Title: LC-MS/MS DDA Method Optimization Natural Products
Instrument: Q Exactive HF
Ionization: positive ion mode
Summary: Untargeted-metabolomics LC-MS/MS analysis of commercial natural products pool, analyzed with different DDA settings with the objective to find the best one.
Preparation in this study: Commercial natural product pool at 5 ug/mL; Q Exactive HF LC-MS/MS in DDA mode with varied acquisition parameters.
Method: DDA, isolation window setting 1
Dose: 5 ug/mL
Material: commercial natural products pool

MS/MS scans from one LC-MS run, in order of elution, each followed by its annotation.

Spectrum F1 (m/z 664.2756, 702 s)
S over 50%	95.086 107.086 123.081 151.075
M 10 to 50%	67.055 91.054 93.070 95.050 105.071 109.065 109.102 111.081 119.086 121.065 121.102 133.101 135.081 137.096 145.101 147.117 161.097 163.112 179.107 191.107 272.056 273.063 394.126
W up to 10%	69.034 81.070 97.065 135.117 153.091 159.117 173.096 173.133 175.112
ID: Ion formula C36H42NO11+; adduct and structure open. Confidence 0.93.
Peaks:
- 394.126 C19H22O9+•
- 273.063 C14H11NO5+•
- 272.056 C14H10NO5+
- 191.107 C12H15O2+
- 179.107 C11H15O2+
- 175.112 C12H15O+
- 173.133 C13H17+
- 173.096 C12H13O+
- 163.112 C11H15O+
- 161.097 C11H13O+
- 159.117 C12H15+
- 153.091 C9H13O2+
- 151.075 C9H11O2+
- 147.117 C11H15+
- 145.101 C11H13+
- 137.096 C9H13O+
- 135.117 C10H15+
- 135.081 C9H11O+
- 133.101 C10H13+
- 123.081 C8H11O+
- 121.102 C9H13+
- 121.065 C8H9O+
- 119.086 C9H11+
- 111.081 C7H11O+
- 109.102 C8H13+
- 109.065 C7H9O+
- 107.086 C8H11+
- 105.071 C8H9+
- 97.065 C6H9O+
- 95.086 C7H11+
- 95.050 C6H7O+
- 93.070 C7H9+
- 91.054 C7H7+
- 81.070 C6H9+
- 69.034 C4H5O+
- 67.055 C5H7+

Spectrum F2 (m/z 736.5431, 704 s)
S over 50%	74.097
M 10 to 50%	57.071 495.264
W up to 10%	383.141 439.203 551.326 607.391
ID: Unassigned.

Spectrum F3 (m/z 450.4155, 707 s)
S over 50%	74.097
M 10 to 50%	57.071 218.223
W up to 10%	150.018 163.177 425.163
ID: Not annotated.

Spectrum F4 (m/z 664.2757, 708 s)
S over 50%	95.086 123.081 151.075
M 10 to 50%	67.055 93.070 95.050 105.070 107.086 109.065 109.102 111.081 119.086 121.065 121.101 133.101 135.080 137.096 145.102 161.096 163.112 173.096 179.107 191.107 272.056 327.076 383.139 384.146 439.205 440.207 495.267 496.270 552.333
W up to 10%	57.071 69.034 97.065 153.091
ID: Ion formula C36H42NO11+; adduct and structure open. Confidence 0.93.
Peaks:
- 496.270 C29H38NO6+ (loss of C7H4O5)
- 440.207 C25H30NO6+
- 272.056 C14H10NO5+
- 191.107 C12H15O2+
- 179.107 C11H15O2+
- 173.096 C12H13O+
- 163.112 C11H15O+
- 161.096 C11H13O+
- 153.091 C9H13O2+
- 151.075 C9H11O2+
- 145.102 C11H13+
- 137.096 C9H13O+
- 135.080 C9H11O+
- 133.101 C10H13+
- 123.081 C8H11O+
- 121.101 C9H13+
- 121.065 C8H9O+
- 119.086 C9H11+
- 111.081 C7H11O+
- 109.102 C8H13+
- 109.065 C7H9O+
- 107.086 C8H11+
- 105.070 C8H9+
- 97.065 C6H9O+
- 95.086 C7H11+
- 95.050 C6H7O+
- 93.070 C7H9+
- 69.034 C4H5O+
- 67.055 C5H7+
- 57.071 C4H9+

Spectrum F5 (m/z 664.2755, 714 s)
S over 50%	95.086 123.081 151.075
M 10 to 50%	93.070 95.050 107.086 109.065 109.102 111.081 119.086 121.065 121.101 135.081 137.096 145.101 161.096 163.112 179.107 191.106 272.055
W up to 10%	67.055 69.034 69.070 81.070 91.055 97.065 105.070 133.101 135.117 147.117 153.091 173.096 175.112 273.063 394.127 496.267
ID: Ion formula C36H42NO11+; adduct and structure open. Confidence 0.93.
Peaks:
- 272.055 C14H10NO5+
- 191.106 C12H15O2+
- 179.107 C11H15O2+
- 175.112 C12H15O+
- 173.096 C12H13O+
- 163.112 C11H15O+
- 161.096 C11H13O+
- 153.091 C9H13O2+
- 151.075 C9H11O2+
- 147.117 C11H15+
- 145.101 C11H13+
- 137.096 C9H13O+
- 135.117 C10H15+
- 135.081 C9H11O+
- 133.101 C10H13+
- 123.081 C8H11O+
- 121.101 C9H13+
- 121.065 C8H9O+
- 119.086 C9H11+
- 111.081 C7H11O+
- 109.102 C8H13+
- 109.065 C7H9O+
- 107.086 C8H11+
- 105.070 C8H9+
- 97.065 C6H9O+
- 95.086 C7H11+
- 95.050 C6H7O+
- 93.070 C7H9+
- 91.055 C7H7+
- 81.070 C6H9+
- 69.070 C5H9+
- 69.034 C4H5O+
- 67.055 C5H7+

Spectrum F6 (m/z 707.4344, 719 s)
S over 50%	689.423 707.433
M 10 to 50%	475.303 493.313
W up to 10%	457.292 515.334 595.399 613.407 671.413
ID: Ion C37H64NaO11+, likely [M+Na]+ of C37H64O11; structure open. Likely class: Fatty Acyls. Confidence 1.00.
Peaks:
- 707.433 C37H64NaO11+ (precursor)
- 689.423 C37H62NaO10+ (loss of H2O)
- 613.407 C35H58NaO7+ (loss of C2H6O4)
- 515.334 C29H48NaO6+ (loss of C8H16O5)
- 493.313 C26H46NaO7+
- 475.303 C26H44NaO6+
- 457.292 C26H42NaO5+
Possible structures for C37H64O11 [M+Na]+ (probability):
- CCC1(C2CCC(CC)(C3OC(C4OC(O)(CO)C(C)CC4C)CC3C)O2)CCC2(CC(O)C(C)C(C(C)C(OC)C(C)C(=O)O)O2)O1: 13%
- CCC(C(=O)O)C(OC)C(C)C1OC2(CCC(C)(C3CCC(CC)(C4OC(C5OC(O)(CO)C(C)CC5C)CC4C)O3)O2)CC(O)C1C: 8%
- CCC1(C2OC(C3OC(O)(CO)C(C)CC3C)CC2C)CCC(C2(C)CCC3(CC(OC)C(C)C(C(C)C(OC)C(C)C(=O)O)O3)O2)O1: 4%
- other: 75%

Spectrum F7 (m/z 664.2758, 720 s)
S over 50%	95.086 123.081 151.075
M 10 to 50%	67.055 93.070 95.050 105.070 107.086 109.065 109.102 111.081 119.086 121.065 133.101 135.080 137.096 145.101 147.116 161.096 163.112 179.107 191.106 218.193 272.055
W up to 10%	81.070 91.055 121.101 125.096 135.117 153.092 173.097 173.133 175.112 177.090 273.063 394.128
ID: Ion formula C36H42NO11+; adduct and structure open. Confidence 0.93.
Peaks:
- 272.055 C14H10NO5+
- 191.106 C12H15O2+
- 179.107 C11H15O2+
- 177.090 C11H13O2+
- 175.112 C12H15O+
- 173.133 C13H17+
- 173.097 C12H13O+
- 163.112 C11H15O+
- 161.096 C11H13O+
- 153.092 C9H13O2+
- 151.075 C9H11O2+
- 147.116 C11H15+
- 145.101 C11H13+
- 137.096 C9H13O+
- 135.117 C10H15+
- 135.080 C9H11O+
- 133.101 C10H13+
- 125.096 C8H13O+
- 123.081 C8H11O+
- 121.101 C9H13+
- 121.065 C8H9O+
- 119.086 C9H11+
- 111.081 C7H11O+
- 109.102 C8H13+
- 109.065 C7H9O+
- 107.086 C8H11+
- 105.070 C8H9+
- 95.086 C7H11+
- 95.050 C6H7O+
- 93.070 C7H9+
- 91.055 C7H7+
- 81.070 C6H9+
- 67.055 C5H7+

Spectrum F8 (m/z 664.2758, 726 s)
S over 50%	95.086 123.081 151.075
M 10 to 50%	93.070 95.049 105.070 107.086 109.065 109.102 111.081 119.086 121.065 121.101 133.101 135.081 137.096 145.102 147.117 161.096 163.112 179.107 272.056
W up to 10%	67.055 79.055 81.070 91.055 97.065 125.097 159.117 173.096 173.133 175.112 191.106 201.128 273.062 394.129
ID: Ion formula C36H42NO11+; adduct and structure open. Confidence 0.93.
Peaks:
- 394.129 C22H20NO6+
- 272.056 C14H10NO5+
- 201.128 C14H17O+
- 191.106 C12H15O2+
- 179.107 C11H15O2+
- 175.112 C12H15O+
- 173.133 C13H17+
- 173.096 C12H13O+
- 163.112 C11H15O+
- 161.096 C11H13O+
- 159.117 C12H15+
- 151.075 C9H11O2+
- 147.117 C11H15+
- 145.102 C11H13+
- 137.096 C9H13O+
- 135.081 C9H11O+
- 133.101 C10H13+
- 125.097 C8H13O+
- 123.081 C8H11O+
- 121.101 C9H13+
- 121.065 C8H9O+
- 119.086 C9H11+
- 111.081 C7H11O+
- 109.102 C8H13+
- 109.065 C7H9O+
- 107.086 C8H11+
- 105.070 C8H9+
- 97.065 C6H9O+
- 95.086 C7H11+
- 95.049 C6H7O+
- 93.070 C7H9+
- 91.055 C7H7+
- 81.070 C6H9+
- 79.055 C6H7+
- 67.055 C5H7+

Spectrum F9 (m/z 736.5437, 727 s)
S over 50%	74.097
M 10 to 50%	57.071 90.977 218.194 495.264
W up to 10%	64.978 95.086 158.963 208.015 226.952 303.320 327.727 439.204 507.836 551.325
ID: No annotation.

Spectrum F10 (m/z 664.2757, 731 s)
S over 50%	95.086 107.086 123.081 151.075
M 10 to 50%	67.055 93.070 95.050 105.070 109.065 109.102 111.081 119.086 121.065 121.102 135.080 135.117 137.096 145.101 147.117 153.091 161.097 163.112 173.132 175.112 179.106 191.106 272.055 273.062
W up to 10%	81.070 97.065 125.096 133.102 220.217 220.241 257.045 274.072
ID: Ion formula C36H42NO11+; adduct and structure open. Confidence 0.93.
Peaks:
- 274.072 C14H12NO5+
- 272.055 C14H10NO5+
- 257.045 C14H9O5+
- 191.106 C12H15O2+
- 179.106 C11H15O2+
- 175.112 C12H15O+
- 173.132 C13H17+
- 163.112 C11H15O+
- 161.097 C11H13O+
- 153.091 C9H13O2+
- 151.075 C9H11O2+
- 147.117 C11H15+
- 145.101 C11H13+
- 137.096 C9H13O+
- 135.117 C10H15+
- 135.080 C9H11O+
- 133.102 C10H13+
- 125.096 C8H13O+
- 123.081 C8H11O+
- 121.102 C9H13+
- 121.065 C8H9O+
- 119.086 C9H11+
- 111.081 C7H11O+
- 109.102 C8H13+
- 109.065 C7H9O+
- 107.086 C8H11+
- 105.070 C8H9+
- 97.065 C6H9O+
- 95.086 C7H11+
- 95.050 C6H7O+
- 93.070 C7H9+
- 81.070 C6H9+
- 67.055 C5H7+

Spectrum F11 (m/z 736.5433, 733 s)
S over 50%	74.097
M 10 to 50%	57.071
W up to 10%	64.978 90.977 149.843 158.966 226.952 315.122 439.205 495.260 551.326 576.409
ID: Unassigned.

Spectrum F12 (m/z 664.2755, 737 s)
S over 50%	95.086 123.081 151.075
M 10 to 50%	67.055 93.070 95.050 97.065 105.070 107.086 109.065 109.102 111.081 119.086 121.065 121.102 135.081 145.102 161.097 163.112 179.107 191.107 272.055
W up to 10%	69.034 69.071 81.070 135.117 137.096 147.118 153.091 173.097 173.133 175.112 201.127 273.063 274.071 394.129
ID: Ion formula C36H42NO11+; adduct and structure open. Confidence 0.93.
Peaks:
- 394.129 C22H20NO6+
- 274.071 C14H12NO5+
- 272.055 C14H10NO5+
- 201.127 C14H17O+
- 191.107 C12H15O2+
- 179.107 C11H15O2+
- 175.112 C12H15O+
- 173.133 C13H17+
- 173.097 C12H13O+
- 163.112 C11H15O+
- 161.097 C11H13O+
- 153.091 C9H13O2+
- 151.075 C9H11O2+
- 147.118 C11H15+
- 145.102 C11H13+
- 137.096 C9H13O+
- 135.117 C10H15+
- 135.081 C9H11O+
- 123.081 C8H11O+
- 121.102 C9H13+
- 121.065 C8H9O+
- 119.086 C9H11+
- 111.081 C7H11O+
- 109.102 C8H13+
- 109.065 C7H9O+
- 107.086 C8H11+
- 105.070 C8H9+
- 97.065 C6H9O+
- 95.086 C7H11+
- 95.050 C6H7O+
- 93.070 C7H9+
- 81.070 C6H9+
- 69.071 C5H9+
- 69.034 C4H5O+
- 67.055 C5H7+
